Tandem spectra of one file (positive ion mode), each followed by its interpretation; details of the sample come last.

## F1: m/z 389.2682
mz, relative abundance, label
145.1011, 263, C11H13+
147.1167, 698, C11H15+
199.1476, 112, C15H19+
213.1639, 128, C16H21+
307.2404, 171, C23H31+ (CH6O4 lost)
325.2522, 999, C23H33O+ (CH2O2 + H2O lost)
326.2561, 111, 
335.2355, 204, C24H31O+ (3 H2O lost)
353.2474, 345, C24H33O2+ (2 H2O lost)
371.2578, 577, C24H35O3+ (H2O lost)
Interpretation: The ion is C24H37O4+. Observed at 330 s.

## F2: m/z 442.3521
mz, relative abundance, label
60.0812, 147, C3H10N+
69.0701, 87, C5H9+
81.0700, 56, C6H9+
83.0856, 63, C6H11+
85.0285, 999, C4H5O2+
95.0854, 80, C7H11+
97.1013, 45, C7H13+
144.1018, 417, C7H14NO2+
442.3522, 571, C25H48NO5+ (precursor)
Interpretation: CAR 18:1;O, C25H47NO5, [M+H]+; acylcarnitine by its class-specific fragments. Observed at 319 s.

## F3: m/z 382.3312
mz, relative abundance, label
60.0810, 19, C3H10N+
67.0545, 59, C5H7+
81.0698, 86, C6H9+
95.0853, 63, C7H11+
102.0913, 406, C5H12NO+
104.1069, 228, C5H14NO+
109.1010, 39, C8H13+
149.1324, 17, C11H17+
382.3313, 999, C23H44NO3+ (precursor)
Interpretation: The ion is C23H44NO3+. Class: Fatty Acyls. Observed at 333 s.

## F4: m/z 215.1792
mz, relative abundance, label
105.0697, 108, C8H9+
107.0856, 115, C8H11+
119.0854, 109, C9H11+ (C7H12 lost)
121.1010, 104, C9H13+ (C7H10 lost)
133.1007, 143, C10H13+ (C6H10 lost)
145.1011, 124, C11H13+ (C5H10 lost)
151.9378, 100, 
159.1171, 187, C12H15+ (C4H8 lost)
173.1326, 101, C13H17+ (C3H6 lost)
215.1794, 999, C16H23+ (precursor)
Interpretation: The ion is C16H23+. Observed at 309 s.

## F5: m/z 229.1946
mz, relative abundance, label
67.0546, 87, C5H7+
95.0855, 88, C7H11+
131.0854, 113, C10H11+ (C7H14 lost)
145.1018, 231, C11H13+ (C6H12 lost)
147.1169, 82, C11H15+ (C6H10 lost)
159.1171, 140, C12H15+ (C5H10 lost)
173.1326, 287, C13H17+ (C4H8 lost)
187.1119, 82, 
201.1631, 104, C15H21+ (C2H4 lost)
229.1948, 999, C17H25+ (precursor)
Interpretation: The ion is C17H25+. Observed at 310 s.

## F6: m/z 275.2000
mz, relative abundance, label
81.0700, 123, C6H9+
95.0855, 221, C7H11+
107.0855, 137, C8H11+
119.0854, 183, C9H11+
133.1011, 258, C10H13+
135.1167, 220, C10H15+
147.1167, 181, C11H15+
161.1322, 160, C12H17+
257.1893, 172, C18H25O+ (H2O lost)
275.2000, 999, C18H27O2+ (precursor)
Interpretation: The ion is C18H27O2+. Observed at 308 s.

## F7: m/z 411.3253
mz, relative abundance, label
95.0854, 651, C7H11+
109.1012, 491, C8H13+
121.1009, 460, C9H13+
137.0594, 897, C8H9O2+
149.1326, 470, C11H17+
177.0909, 999, C11H13O2+
187.1481, 458, C14H19+
203.1799, 603, C15H23+
205.1216, 559, C13H17O2+
411.3263, 689, C28H43O2+ (precursor)
Interpretation: The ion is C28H43O2+. Observed at 336 s.

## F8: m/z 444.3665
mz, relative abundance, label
60.0811, 62, C3H10N+
81.0699, 65, C6H9+
85.0284, 999, C4H5O2+
95.0853, 92, C7H11+
107.0852, 54, C8H11+
118.0858, 148, C5H12NO2+
147.1167, 60, C11H15+
253.1948, 53, 
271.2049, 77, 
444.3730, 364, C25H50NO5+ (precursor)
Interpretation: acylcarnitine; CAR 18:0;O; C25H49NO5; [M+H]+. Observed at 339 s.

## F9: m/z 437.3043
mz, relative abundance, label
81.0701, 816, C6H9+
95.0856, 707, C7H11+
107.0856, 738, C8H11+
109.1012, 761, C8H13+
119.0857, 999, C9H11+
147.1169, 807, C11H15+
159.1171, 751, C12H15+
161.1328, 785, C12H17+
165.0910, 693, C10H13O2+
437.2986, 994, 
Interpretation: The ion is C29H41O3+. Observed at 318 s.

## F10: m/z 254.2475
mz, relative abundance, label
55.0549, 35, C4H7+
57.0705, 44, C4H9+
71.0859, 35, C5H11+
86.0602, 47, C4H8NO+
100.0760, 146, C5H10NO+
107.0856, 49, C8H11+
128.9601, 31, 
165.0512, 37, 
209.1167, 47, 
254.2476, 999, C16H32NO+ (precursor)
Interpretation: The ion is C16H32NO+. Observed at 311 s.
Possible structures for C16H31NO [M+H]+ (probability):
0.17 C=CCCCCCC(=O)NCCCCCCCC (in silico)
0.12 amylamine-C11:1, C=CCCCCCCCCC(=O)NCCCCC
0.71 none of these

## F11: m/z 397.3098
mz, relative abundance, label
69.0701, 75, C5H9+
119.0854, 999, C9H11+
147.1167, 42, C11H15+
159.1170, 41, C12H15+
253.1948, 234, C19H25+
397.3044, 131, 
Interpretation: The ion is C27H41O2+. Observed at 339 s.

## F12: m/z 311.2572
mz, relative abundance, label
67.0545, 659, C5H7+
69.0700, 408, C5H9+
81.0699, 898, C6H9+
93.0699, 476, C7H9+
95.0855, 934, C7H11+
107.0857, 383, C8H11+
109.1011, 562, C8H13+
121.1009, 585, C9H13+
209.1169, 387, 
279.2317, 999, C18H31O2+ (CH4O lost)
Interpretation: The ion is C19H35O3+. Observed at 313 s.

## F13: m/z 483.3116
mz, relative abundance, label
95.0855, 919, C7H11+
121.1012, 839, C9H13+
145.1010, 702, C11H13+
147.1165, 632, C11H15+
159.1171, 999, C12H15+
161.1324, 708, C12H17+
171.1169, 762, C13H15+
173.1325, 728, C13H17+
185.1321, 710, C14H17+
231.1376, 662, C15H19O2+
Interpretation: The ion is C30H43O5+. Observed at 325 s.

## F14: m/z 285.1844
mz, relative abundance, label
81.0699, 112, C6H9+
95.0854, 153, C7H11+
109.1012, 395, C8H13+
131.0855, 999, C10H11+
133.1011, 650, C10H13+
143.0858, 114, C11H11+
157.1012, 200, C12H13+
163.0751, 191, C10H11O2+
239.1791, 265, C18H23+ (CH2O2 lost)
285.1844, 723, C19H25O2+ (precursor)
Interpretation: The ion is C19H25O2+. Observed at 313 s.

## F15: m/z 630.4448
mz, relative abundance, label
59.0496, 857, C3H7O+
103.0753, 171, C5H11O2+
117.0909, 91, C6H13O2+
131.0702, 999, C6H11O3+
150.1281, 274, C10H16N+
151.1312, 42, 
440.2744, 52, 
441.2804, 48, 
Interpretation: The ion is C30H64NO12+. Observed at 317 s.

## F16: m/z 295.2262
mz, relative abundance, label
67.0546, 265, C5H7+
81.0700, 256, C6H9+
93.0699, 243, C7H9+
95.0855, 236, C7H11+
111.0804, 314, C7H11O+
121.1011, 226, C9H13+
123.0439, 999, C7H7O2+
277.1807, 350, 
277.2169, 457, C18H29O2+ (H2O lost)
295.2259, 372, C18H31O3+ (precursor)
Interpretation: The ion is C18H31O3+. Observed at 305 s.

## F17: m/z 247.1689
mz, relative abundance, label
81.0701, 231, C6H9+
95.0855, 225, C7H11+
105.0699, 369, C8H9+
119.0854, 406, C9H11+
133.1009, 293, C10H13+
147.1167, 325, C11H15+
187.1481, 519, C14H19+ (C2H4O2 lost)
211.1481, 279, C16H19+ (2 H2O lost)
229.1581, 215, C16H21O+ (H2O lost)
247.1691, 999, C16H23O2+ (precursor)
Interpretation: The ion is C16H23O2+. Observed at 308 s.

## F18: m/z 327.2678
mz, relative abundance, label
95.0855, 94, C7H11+
107.0854, 165, C8H11+
147.1167, 157, C11H15+
149.1326, 114, C11H17+
161.1326, 138, C12H17+
201.1633, 152, C15H21+
213.1636, 102, C16H21+
215.1794, 999, C16H23+
309.2570, 344, C23H33+ (H2O lost)
327.2678, 754, C23H35O+ (precursor)
Interpretation: The ion is C23H35O+. Observed at 309 s.
Possible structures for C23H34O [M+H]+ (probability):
0.07 C=C1C=CCC23CCC4C(CCC5CC(O)CCC54C)C2CCC13
0.06 C#CC(C)C1CCC2C3CC=C4CC(O)CCC4(C)C3CCC12C
0.03 CC1CC(O)CC2CCC3=C4CCC5CCCCC5C4=CCC3C12
0.84 none of these

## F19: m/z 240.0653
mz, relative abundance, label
105.0334, 407, C7H5O+
162.0186, 241, 
240.0654, 999, C14H10NO3+ (precursor)
Interpretation: The ion is C14H10NO3+. Observed at 314 s.

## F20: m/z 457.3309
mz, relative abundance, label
95.0855, 476, C7H11+
107.0854, 330, C8H11+
121.1011, 336, C9H13+
149.1324, 539, C11H17+
163.1479, 530, C12H19+
177.1635, 331, C13H21+
187.1479, 344, C14H19+
189.1635, 632, C14H21+
203.1791, 999, C15H23+
457.3311, 384, C29H45O4+ (precursor)
Interpretation: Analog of 3-Hydroxy-11-ursen-28,13-olide (CC1CCC23CCC4(C)C5(C)CCC6C(C)(C)C(O)CCC6(C)C5C=CC4(OC2=O)C3C1C); mass difference +1.9793, +O -CH2. That gives C29H44O4 ([M+H]+). Treat the relationship as a lead only. Observed at 336 s.

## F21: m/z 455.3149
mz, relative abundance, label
95.0854, 412, C7H11+
107.0854, 290, C8H11+
109.1013, 321, C8H13+
121.1011, 487, C9H13+
135.1167, 310, C10H15+
149.1324, 672, C11H17+
157.1014, 283, C12H13+
159.1166, 382, C12H15+
177.1637, 999, 
189.1640, 318, C14H21+
Interpretation: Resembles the [M+H-H2O]+ spectrum of enoxolone (CC1(C(=O)O)CCC2(C)CCC3(C)C(=CC(=O)C4C5(C)CCC(O)C(C)(C)C5CCC43C)C2C1, m/z 453.3363); the precursor differs by +O -CH2. That gives C29H43O4+. The formula is firmer than the structure. Observed at 343 s.

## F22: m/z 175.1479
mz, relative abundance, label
81.0700, 201, C6H9+ (C7H10 lost)
91.0541, 121, C7H7+ (C6H12 lost)
93.0699, 246, C7H9+ (C6H10 lost)
95.0855, 167, C7H11+ (C6H8 lost)
105.0699, 245, C8H9+ (C5H10 lost)
107.0855, 138, C8H11+ (C5H8 lost)
119.0855, 431, C9H11+ (C4H8 lost)
133.1011, 340, C10H13+ (C3H6 lost)
147.1167, 176, C11H15+ (C2H4 lost)
175.1481, 999, C13H19+ (precursor)
Interpretation: The ion is C13H19+. Observed at 308 s.

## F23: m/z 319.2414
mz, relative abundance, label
81.0701, 83, C6H9+
95.0856, 96, C7H11+
171.1170, 89, C13H15+
209.1317, 142, C16H17+
211.1485, 96, C16H19+
223.1485, 94, C17H19+ (C7H12 lost)
225.1641, 86, C17H21+ (C7H10 lost)
237.1644, 74, C18H21+ (C6H10 lost)
263.1794, 97, C20H23+ (C4H8 lost)
319.2420, 999, C24H31+ (precursor)
Interpretation: The ion is C24H31+. Observed at 327 s.

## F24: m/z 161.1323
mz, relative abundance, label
67.0545, 87, C5H7+ (C7H10 lost)
79.0544, 62, C6H7+ (C6H10 lost)
81.0700, 193, C6H9+ (C6H8 lost)
91.0542, 193, C7H7+ (C5H10 lost)
93.0698, 143, C7H9+ (C5H8 lost)
95.0854, 77, C7H11+ (C5H6 lost)
105.0699, 599, C8H9+ (C4H8 lost)
119.0855, 541, C9H11+ (C3H6 lost)
133.1011, 344, C10H13+ (C2H4 lost)
161.1325, 999, C12H17+ (precursor)
Interpretation: The ion is C12H17+. Observed at 307 s.

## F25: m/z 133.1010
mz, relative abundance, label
89.0020, 121, 
91.0542, 437, C7H7+ (C3H6 lost)
92.9003, 87, 
98.0071, 95, 
105.0698, 882, C8H9+ (C2H4 lost)
131.0859, 67, 
133.1011, 999, C10H13+ (precursor)
Interpretation: The ion is C10H13+. Observed at 322 s.

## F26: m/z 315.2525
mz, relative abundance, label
67.0546, 447, C5H7+
81.0700, 891, C6H9+
93.0700, 265, C7H9+
95.0856, 999, C7H11+
109.1010, 443, C8H13+
121.1010, 314, C9H13+
123.1168, 250, C9H15+
147.1171, 275, C11H15+
161.1326, 285, C12H17+
279.2322, 424, C18H31O2+ (2 H2O lost)
Interpretation: Likely formula C18H34O4 ([M+H]+, ion C18H35O4+). Observed at 321 s.
Possible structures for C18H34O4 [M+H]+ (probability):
0.10 18-hydroxy-(9,10)-epoxy-octadecanoate, O=C(O)CCCCCCCC1OC1CCCCCCCCO
0.90 none of these

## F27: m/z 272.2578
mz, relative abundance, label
86.0602, 85, C4H8NO+
100.0757, 195, C5H10NO+
254.2475, 999, C16H32NO+ (H2O lost)
255.2516, 70, 
272.2583, 510, C16H34NO2+ (precursor)
Interpretation: Likely formula C16H33NO2 ([M+H]+, ion C16H34NO2+). Observed at 310 s.
Possible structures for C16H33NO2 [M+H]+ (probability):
0.11 CCCCCCCCCCCCN1CCOC(O)C1 (in silico)
0.89 none of these

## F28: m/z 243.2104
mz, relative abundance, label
81.0700, 118, C6H9+
86.0060, 89, 
95.0855, 187, C7H11+
132.0112, 146, 
133.1009, 91, C10H13+
135.1166, 105, C10H15+
147.1166, 153, C11H15+ (C7H12 lost)
149.1320, 105, C11H17+ (C7H10 lost)
161.1327, 109, C12H17+ (C6H10 lost)
243.2105, 999, C18H27+ (precursor)
Interpretation: The ion is C18H27+. Observed at 309 s.

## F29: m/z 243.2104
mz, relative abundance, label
95.0854, 87, C7H11+
131.0851, 99, C10H11+
145.1012, 151, C11H13+ (C7H14 lost)
147.1166, 83, C11H15+ (C7H12 lost)
159.1163, 147, C12H15+ (C6H12 lost)
161.1332, 91, C12H17+ (C6H10 lost)
173.1324, 237, C13H17+ (C5H10 lost)
187.1475, 146, C14H19+ (C4H8 lost)
201.1633, 113, C15H21+ (C3H6 lost)
243.2104, 999, C18H27+ (precursor)
Interpretation: The ion is C18H27+. Observed at 340 s.

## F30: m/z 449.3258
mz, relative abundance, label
85.0649, 112, C5H9O+
113.0597, 111, C6H9O2+
147.1167, 132, C11H15+
159.1174, 98, C12H15+
253.1949, 387, 
271.2052, 999, C19H27O+
272.2090, 93, 
289.2157, 997, C19H29O2+
373.2741, 98, C24H37O3+ (C3H8O2 lost)
431.3169, 295, C27H43O4+ (H2O lost)
Interpretation: The ion is C27H45O5+. Observed at 314 s.

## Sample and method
Source: Mus musculus
Mass spectrometer: Q Exactive
Study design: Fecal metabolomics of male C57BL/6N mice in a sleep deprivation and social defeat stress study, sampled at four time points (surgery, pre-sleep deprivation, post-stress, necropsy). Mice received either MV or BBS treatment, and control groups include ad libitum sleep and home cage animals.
Treatment: BBS (control)
Material: stool
Time: surgery
Sleep: sleep deprivation
Extract: methanol-water (1:1)
Method: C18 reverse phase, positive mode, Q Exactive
Strain: C57BL/6N
Latitude and longitude as deposited: 42.06 N, 87.67 W
Project: ONR Primary - Stool
MassIVE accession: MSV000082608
